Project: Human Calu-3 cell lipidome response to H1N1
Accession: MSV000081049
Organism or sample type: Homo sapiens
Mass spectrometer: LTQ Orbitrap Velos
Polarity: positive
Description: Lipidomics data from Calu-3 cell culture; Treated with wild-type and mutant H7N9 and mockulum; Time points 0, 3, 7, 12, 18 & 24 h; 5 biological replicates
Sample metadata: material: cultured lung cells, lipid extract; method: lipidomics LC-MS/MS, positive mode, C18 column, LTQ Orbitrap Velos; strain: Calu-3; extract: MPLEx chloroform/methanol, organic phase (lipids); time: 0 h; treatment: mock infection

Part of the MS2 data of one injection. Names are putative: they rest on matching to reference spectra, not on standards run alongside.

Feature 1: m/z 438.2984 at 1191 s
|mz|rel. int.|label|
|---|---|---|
|155.011|3|C3H8O5P+|
|266.284|100|C18H36N+ (C3H9O6P lost)|
|284.295|38|C18H38NO+ (C3H7O5P lost)|
|364.261|11|C18H39NO4P+ (C3H6O2 lost)|
|420.287|15|C21H43NO5P+ (H2O lost)|
|438.298|13|C21H45NO6P+ precursor|
-> C21H44NO6P, seen as [M+H]+: LPE O-16:1. Double-bond position and branching are not determined. Belongs to ether lysophosphatidylethanolamine.

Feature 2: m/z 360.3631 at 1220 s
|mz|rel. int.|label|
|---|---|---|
|91.054|4||
|119.086|100|C9H11+|
|136.112|7|C9H14N+|
|240.268|30|C16H34N+ (C9H12 lost)|
|242.284|4|C16H36N+ (C9H10 lost)|
|268.300|3||
|360.362|97|C25H46N+ precursor|
-> The ion is C25H46N+. Likely class: Benzene and substituted derivatives.

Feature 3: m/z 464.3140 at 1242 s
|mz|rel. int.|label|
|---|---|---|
|155.010|4||
|171.138|2||
|292.300|100|C20H38N+ (C3H9O6P lost)|
|310.310|47|C20H40NO+ (C3H7O5P lost)|
|390.277|13|C20H41NO4P+ (C3H6O2 lost)|
|446.303|19|C23H45NO5P+ (H2O lost)|
|464.312|18|C23H47NO6P+ precursor|
-> [M+H]+ of LPE O-18:2, C23H46NO6P.

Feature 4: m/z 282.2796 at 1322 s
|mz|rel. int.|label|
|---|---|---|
|95.086|9|C7H11+ (C11H25NO lost)|
|97.101|13|C7H13+ (C11H23NO lost)|
|109.101|8|C8H13+ (C10H23NO lost)|
|111.117|9|C8H15+ (C10H21NO lost)|
|114.091|11|C6H12NO+ (C12H24 lost)|
|121.101|7|C9H13+ (C9H23NO lost)|
|128.107|8|C7H14NO+ (C11H22 lost)|
|135.117|12|C10H15+ (C8H21NO lost)|
|142.123|6|C8H16NO+ (C10H20 lost)|
|149.132|9|C11H17+ (C7H19NO lost)|
|163.148|7||
|247.242|33|C18H31+ (H2O + NH3 lost)|
|265.252|28|C18H33O+ (NH3 lost)|
|282.279|100|C18H36NO+ precursor|
-> FA 18:1 amide, C18H35NO, [M+H]+ (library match). Belongs to fatty acid amide.

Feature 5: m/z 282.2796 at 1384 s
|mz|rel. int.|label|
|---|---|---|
|95.086|9|C7H11+ (C11H25NO lost)|
|97.101|17|C7H13+ (C11H23NO lost)|
|109.101|8|C8H13+ (C10H23NO lost)|
|111.117|11|C8H15+ (C10H21NO lost)|
|114.092|13|C6H12NO+ (C12H24 lost)|
|121.101|8|C9H13+ (C9H23NO lost)|
|128.107|9|C7H14NO+ (C11H22 lost)|
|135.117|13|C10H15+ (C8H21NO lost)|
|142.123|7|C8H16NO+ (C10H20 lost)|
|149.132|11|C11H17+ (C7H19NO lost)|
|163.148|8||
|247.242|36|C18H31+ (H2O + NH3 lost)|
|265.253|33|C18H33O+ (NH3 lost)|
|282.279|100|C18H36NO+ precursor|
-> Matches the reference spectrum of FA 18:1 amide: C18H35NO, ion [M+H]+. The chain is known only by its carbons and double bonds. Class: fatty acid amide.

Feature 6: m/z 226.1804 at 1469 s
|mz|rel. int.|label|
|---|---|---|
|95.086|10|C7H11+ (C6H13NO2 lost)|
|107.086|8|C8H11+ (C5H13NO2 lost)|
|121.101|4|C9H13+ (C4H11NO2 lost)|
|131.086|6|C10H11+ (C3H13NO2 lost)|
|149.133|5|C11H17+ (C2H7NO2 lost)|
|163.148|17|C12H19+ (CH5NO2 lost)|
|173.132|36|C13H17+ (2 H2O + NH3 lost)|
|180.175|10|C12H22N+ (CH2O2 lost)|
|181.159|5|C12H21O+ (CH3NO lost)|
|191.143|15|C13H19O+ (H2O + NH3 lost)|
|198.185|5|C12H24NO+ (CO lost)|
|208.169|20|C13H22NO+ (H2O lost)|
|209.154|28|C13H21O2+ (NH3 lost)|
|226.180|100|C13H24NO2+ precursor|
-> The ion is C13H24NO2+.

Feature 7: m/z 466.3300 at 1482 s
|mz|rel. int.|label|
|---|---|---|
|155.010|4|C3H8O5P+|
|294.316|100|C20H40N+ (C3H9O6P lost)|
|312.326|44|C20H42NO+ (C3H7O5P lost)|
|392.292|12|C20H43NO4P+ (C3H6O2 lost)|
|448.318|19|C23H47NO5P+ (H2O lost)|
|466.328|20|C23H49NO6P+ precursor|
-> C23H49NO6P+; most likely C23H48NO6P as [M+H]+. No structure assigned. Likely class: Glycerophospholipids.

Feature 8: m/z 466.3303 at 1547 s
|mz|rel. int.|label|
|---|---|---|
|155.010|4||
|294.316|100|C20H40N+ (C3H9O6P lost)|
|312.326|42|C20H42NO+ (C3H7O5P lost)|
|392.293|11|C20H43NO4P+ (C3H6O2 lost)|
|448.318|19|C23H47NO5P+ (H2O lost)|
|466.328|20|C23H49NO6P+ precursor|
-> C23H49NO6P+; most likely C23H48NO6P as [M+H]+. No structure assigned. Likely class: Glycerophospholipids.

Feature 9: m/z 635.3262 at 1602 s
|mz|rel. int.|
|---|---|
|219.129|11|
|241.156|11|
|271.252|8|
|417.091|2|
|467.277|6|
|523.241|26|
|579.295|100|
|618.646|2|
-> Unassigned.

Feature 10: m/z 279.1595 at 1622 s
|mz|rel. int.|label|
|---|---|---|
|95.085|20|C7H11+ (C9H12O4 lost)|
|109.101|14|C8H13+ (C8H10O4 lost)|
|121.101|16|C9H13+ (C7H10O4 lost)|
|123.117|12|C9H15+ (C7H8O4 lost)|
|135.118|10||
|137.131|9||
|149.023|100|C8H5O3+ (C8H18O lost)|
|149.134|10||
|179.034|14|C9H7O4+ (C7H16 lost)|
|220.918|11||
|238.929|32||
|243.214|11||
|261.221|20||
|261.258|20||
-> C16H23O4+; most likely C16H22O4 as [M+H]+. No structure assigned. Likely class: Benzene and substituted derivatives.
Structure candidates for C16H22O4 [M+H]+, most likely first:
Dibutyl phthalate, CCCCOC(=O)c1ccccc1C(=O)OCCCC: 30%
Diisobutyl phthalate, CC(C)COC(=O)c1ccccc1C(=O)OCC(C)C: 5%
Octyl hydrogen phthalate, CCCCCCCCOC(=O)c1ccccc1C(=O)O: 3%
none of these: 62%

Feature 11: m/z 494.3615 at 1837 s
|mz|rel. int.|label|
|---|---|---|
|155.010|5|C3H8O5P+|
|322.347|100|C22H44N+ (C3H9O6P lost)|
|340.357|42|C22H46NO+ (C3H7O5P lost)|
|420.323|12|C22H47NO4P+ (C3H6O2 lost)|
|476.349|19|C25H51NO5P+ (H2O lost)|
|494.360|19|C25H53NO6P+ precursor|
-> [M+H]+ of LPE O-20:1, C25H52NO6P.

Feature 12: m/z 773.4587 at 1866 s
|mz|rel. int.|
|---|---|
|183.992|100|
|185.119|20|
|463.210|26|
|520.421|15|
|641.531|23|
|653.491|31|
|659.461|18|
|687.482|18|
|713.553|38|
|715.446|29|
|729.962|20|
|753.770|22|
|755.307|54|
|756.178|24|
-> No annotation.

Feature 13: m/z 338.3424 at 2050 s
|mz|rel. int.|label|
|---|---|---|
|95.086|14|C7H11+|
|97.101|22|C7H13+|
|109.101|12|C8H13+|
|111.117|15|C8H15+|
|114.091|15|C6H12NO+|
|121.101|11|C9H13+|
|123.117|9|C9H15+|
|128.107|14|C7H14NO+|
|135.117|15|C10H15+|
|149.132|15|C11H17+ (C11H27NO lost)|
|163.148|10|C12H19+ (C10H25NO lost)|
|303.305|39|C22H39+ (H2O + NH3 lost)|
|321.315|38|C22H41O+ (NH3 lost)|
|338.342|100|C22H44NO+ precursor|
-> C22H44NO+; most likely C22H43NO as [M+H]+. No structure assigned. Likely class: Fatty Acyls.

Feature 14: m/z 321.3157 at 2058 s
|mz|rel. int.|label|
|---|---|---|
|95.086|9|C7H11+|
|97.101|11|C7H13+|
|109.101|9|C8H13+|
|111.081|2|C7H11O+|
|111.117|8|C8H15+|
|121.101|4|C9H13+|
|123.117|6|C9H15+ (C13H26O lost)|
|125.133|3|C9H17+ (C13H24O lost)|
|135.117|5|C10H15+ (C12H26O lost)|
|137.133|3|C10H17+ (C12H24O lost)|
|149.132|4|C11H17+ (C11H24O lost)|
|163.148|3|C12H19+ (C10H22O lost)|
|303.305|18|C22H39+ (H2O lost)|
|321.315|100|C22H41O+ precursor|
-> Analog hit: Lactobacillic acid | CCCCCCC1CC1CCCCCCCCCC(=O)O | [M+H-H2O]+ | delta +42.0470 | +C3H6. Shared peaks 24, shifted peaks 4. Ion formula C22H41O+.

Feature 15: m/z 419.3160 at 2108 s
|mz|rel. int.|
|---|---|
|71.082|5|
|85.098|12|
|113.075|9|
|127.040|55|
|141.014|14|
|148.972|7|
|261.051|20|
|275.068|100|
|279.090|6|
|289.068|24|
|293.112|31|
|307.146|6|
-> No confident match or formula.

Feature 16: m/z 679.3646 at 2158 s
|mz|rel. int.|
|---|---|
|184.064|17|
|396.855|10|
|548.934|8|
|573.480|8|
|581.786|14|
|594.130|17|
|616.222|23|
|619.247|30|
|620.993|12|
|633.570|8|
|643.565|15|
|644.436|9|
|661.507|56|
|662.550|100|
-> No confident match or formula.

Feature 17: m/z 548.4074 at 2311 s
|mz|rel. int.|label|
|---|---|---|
|142.026|2|C2H9NO4P+|
|155.010|10|C3H8O5P+|
|198.052|3||
|376.393|100|C26H50N+ (C3H9O6P lost)|
|394.404|70|C26H52NO+ (C3H7O5P lost)|
|474.370|19|C26H53NO4P+ (C3H6O2 lost)|
|530.396|56|C29H57NO5P+ (H2O lost)|
|548.406|91|C29H59NO6P+ precursor|
-> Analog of LPE O-18:2; mass difference +84.0939, +C6H12. 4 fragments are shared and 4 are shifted. Likely C29H58NO6P, observed as [M+H]+. Suggests C6H12 more (longer chain). The formula is firmer than the structure.

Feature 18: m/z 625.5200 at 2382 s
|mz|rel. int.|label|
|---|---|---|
|91.054|63|C7H7+|
|93.070|45|C7H9+|
|95.086|100|C7H11+|
|97.101|28|C7H13+|
|105.070|52|C8H9+|
|107.086|30|C8H11+|
|109.101|53|C8H13+|
|117.070|28|C9H9+|
|119.086|57|C9H11+|
|121.101|42|C9H13+|
|131.086|34|C10H11+|
|133.101|44|C10H13+|
|135.117|35|C10H15+|
|339.289|40|C21H39O3+|
-> C41H69O4+; most likely C41H70O5 as [M+H-H2O]+. No structure assigned. Likely class: Glycerolipids.

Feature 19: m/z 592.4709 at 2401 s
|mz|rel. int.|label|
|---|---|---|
|104.107|100|C5H14NO+|
|125.000|3||
|184.073|17|C5H15NO4P+|
|592.469|41|C32H67NO6P+ precursor|
-> [M+H]+ of LPC O-24:1, C32H66NO6P.

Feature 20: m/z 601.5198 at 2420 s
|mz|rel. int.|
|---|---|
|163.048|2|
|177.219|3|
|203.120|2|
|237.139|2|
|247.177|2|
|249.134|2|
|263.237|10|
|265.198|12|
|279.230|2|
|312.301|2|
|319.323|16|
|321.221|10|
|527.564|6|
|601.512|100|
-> No annotation.

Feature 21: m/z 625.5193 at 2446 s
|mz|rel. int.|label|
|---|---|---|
|91.054|36|C7H7+|
|93.070|35|C7H9+|
|95.086|61|C7H11+|
|97.101|26|C7H13+|
|105.070|32|C8H9+|
|107.086|22|C8H11+|
|109.101|32|C8H13+|
|119.086|45|C9H11+|
|121.101|39|C9H13+|
|133.101|32|C10H13+|
|135.117|37|C10H15+|
|203.179|26|C15H23+|
|339.289|100|C21H39O3+|
|625.520|30|C41H69O4+ precursor|
-> C41H69O4+; most likely C41H70O5 as [M+H-H2O]+. No structure assigned. Likely class: Glycerolipids.

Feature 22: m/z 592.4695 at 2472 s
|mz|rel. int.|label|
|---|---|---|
|104.107|100|C5H14NO+|
|125.000|4|C2H6O4P+|
|184.073|18|C5H15NO4P+|
|592.469|41|C32H67NO6P+ precursor|
-> [M+H]+ of LPC O-24:1, C32H66NO6P.

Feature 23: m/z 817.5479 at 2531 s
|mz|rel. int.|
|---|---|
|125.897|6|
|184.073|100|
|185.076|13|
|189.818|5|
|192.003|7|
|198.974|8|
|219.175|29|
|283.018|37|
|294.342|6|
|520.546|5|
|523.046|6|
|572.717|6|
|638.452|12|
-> Not annotated.

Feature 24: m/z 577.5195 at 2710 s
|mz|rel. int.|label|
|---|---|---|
|95.086|50|C7H11+|
|97.101|19|C7H13+|
|107.085|7|C8H11+|
|109.101|31|C8H13+|
|111.117|10|C8H15+|
|121.101|18|C9H13+|
|123.117|16|C9H15+|
|135.117|18|C10H15+|
|137.133|7|C10H17+|
|149.132|9|C11H17+|
|239.236|13|C16H31O+|
|247.242|8|C18H31+|
|265.252|20|C18H33O+|
|577.518|100|C37H69O4+ precursor|
-> The ion is C37H69O4+. Likely class: Glycerolipids.

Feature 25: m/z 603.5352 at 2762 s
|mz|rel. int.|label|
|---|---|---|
|93.070|8|C7H9+|
|95.086|50|C7H11+|
|97.101|27|C7H13+|
|107.086|12|C8H11+|
|109.101|36|C8H13+|
|111.117|16|C8H15+|
|121.101|37|C9H13+|
|123.117|13|C9H15+|
|135.117|36|C10H15+|
|149.132|19|C11H17+|
|163.148|7|C12H19+|
|247.242|14|C18H31+|
|265.252|38|C18H33O+|
|603.534|100|C39H71O4+ precursor|
-> C39H71O4+; most likely C39H72O5 as [M+H-H2O]+. No structure assigned. Likely class: Glycerolipids.

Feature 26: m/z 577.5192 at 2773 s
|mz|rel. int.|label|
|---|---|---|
|95.086|55|C7H11+|
|97.101|26|C7H13+|
|109.101|39|C8H13+|
|111.117|10|C8H15+|
|121.101|14|C9H13+|
|123.117|19|C9H15+|
|135.117|15|C10H15+|
|137.133|9|C10H17+|
|149.132|10|C11H17+|
|151.148|6|C11H19+|
|239.237|13|C16H31O+|
|247.242|7|C18H31+|
|265.252|19|C18H33O+|
|577.519|100|C37H69O4+ precursor|
-> The ion is C37H69O4+. Likely class: Glycerolipids.

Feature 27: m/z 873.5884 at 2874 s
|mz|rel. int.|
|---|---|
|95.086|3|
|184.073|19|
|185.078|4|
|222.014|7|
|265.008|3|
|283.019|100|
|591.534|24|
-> Unknown.

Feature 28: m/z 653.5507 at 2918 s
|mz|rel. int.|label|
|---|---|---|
|91.054|74|C7H7+|
|93.070|44|C7H9+|
|95.086|90|C7H11+|
|97.101|29|C7H13+|
|105.070|57|C8H9+|
|107.086|32|C8H11+|
|109.101|61|C8H13+|
|117.070|29|C9H9+|
|119.086|64|C9H11+|
|123.117|32|C9H15+|
|131.086|36|C10H11+|
|133.101|48|C10H13+|
|145.101|28|C11H13+|
|653.550|100|C43H73O4+ precursor|
-> The ion is C43H73O4+. Likely class: Glycerolipids.

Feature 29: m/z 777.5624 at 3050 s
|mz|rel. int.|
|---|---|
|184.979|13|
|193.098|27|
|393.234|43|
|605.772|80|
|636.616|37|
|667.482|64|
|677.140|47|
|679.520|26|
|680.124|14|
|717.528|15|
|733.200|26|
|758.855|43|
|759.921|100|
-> Not annotated.

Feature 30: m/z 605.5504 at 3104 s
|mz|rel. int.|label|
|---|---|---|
|95.086|75|C7H11+|
|97.101|37|C7H13+|
|107.086|11|C8H11+|
|109.101|51|C8H13+|
|111.117|22|C8H15+|
|121.101|30|C9H13+|
|123.117|24|C9H15+|
|135.117|33|C10H15+|
|137.133|10|C10H17+|
|149.133|12|C11H17+|
|247.242|10|C18H31+|
|265.252|26|C18H33O+|
|267.268|11|C18H35O+|
|605.551|100|C39H73O4+ precursor|
-> C39H73O4+; most likely C39H74O5 as [M+H-H2O]+. No structure assigned. Likely class: Glycerolipids.

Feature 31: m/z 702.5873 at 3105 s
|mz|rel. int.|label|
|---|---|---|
|95.085|2|C7H11+|
|184.073|100|C9H12O4+•|
|256.265|6|C16H34NO+|
|266.284|7|C18H36N+|
|284.295|18|C18H38NO+|
|302.306|4|C18H40NO2+|
|339.289|10||
|431.310|2||
|522.524|52|C34H68NO2+ (C6H12O6 lost)|
-> [M+H]+ of HexCer 34:0;O2, C40H79NO8; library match, given at the level the spectrum supports. Only the total of carbons and double bonds is known. Belongs to hexosylceramide.

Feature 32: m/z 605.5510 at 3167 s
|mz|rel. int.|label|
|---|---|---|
|95.086|67|C7H11+|
|97.101|35|C7H13+|
|107.086|9|C8H11+|
|109.101|48|C8H13+|
|111.117|20|C8H15+|
|121.101|25|C9H13+|
|123.117|23|C9H15+|
|135.117|29|C10H15+|
|137.133|10|C10H17+|
|149.132|15|C11H17+|
|247.242|11|C18H31+|
|265.252|26|C18H33O+|
|267.268|9|C18H35O+|
|605.550|100|C39H73O4+ precursor|
-> C39H73O4+; most likely C39H74O5 as [M+H-H2O]+. No structure assigned. Likely class: Glycerolipids.

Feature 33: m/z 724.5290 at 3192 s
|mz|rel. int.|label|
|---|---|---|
|91.054|45|C7H7+|
|93.070|56|C7H9+|
|95.086|68|C7H11+|
|105.070|36|C8H9+|
|107.086|49|C8H11+|
|109.101|35|C8H13+|
|119.086|58|C9H11+|
|121.101|53|C9H13+|
|129.055|58|C6H9O3+|
|133.101|44|C10H13+|
|135.117|27|C10H15+|
|266.284|100|C18H36N+|
|361.273|89|C23H37O3+|
|364.261|55|C18H39NO4P+|
-> The ion is C41H75NO7P+. Likely class: Glycerophospholipids.
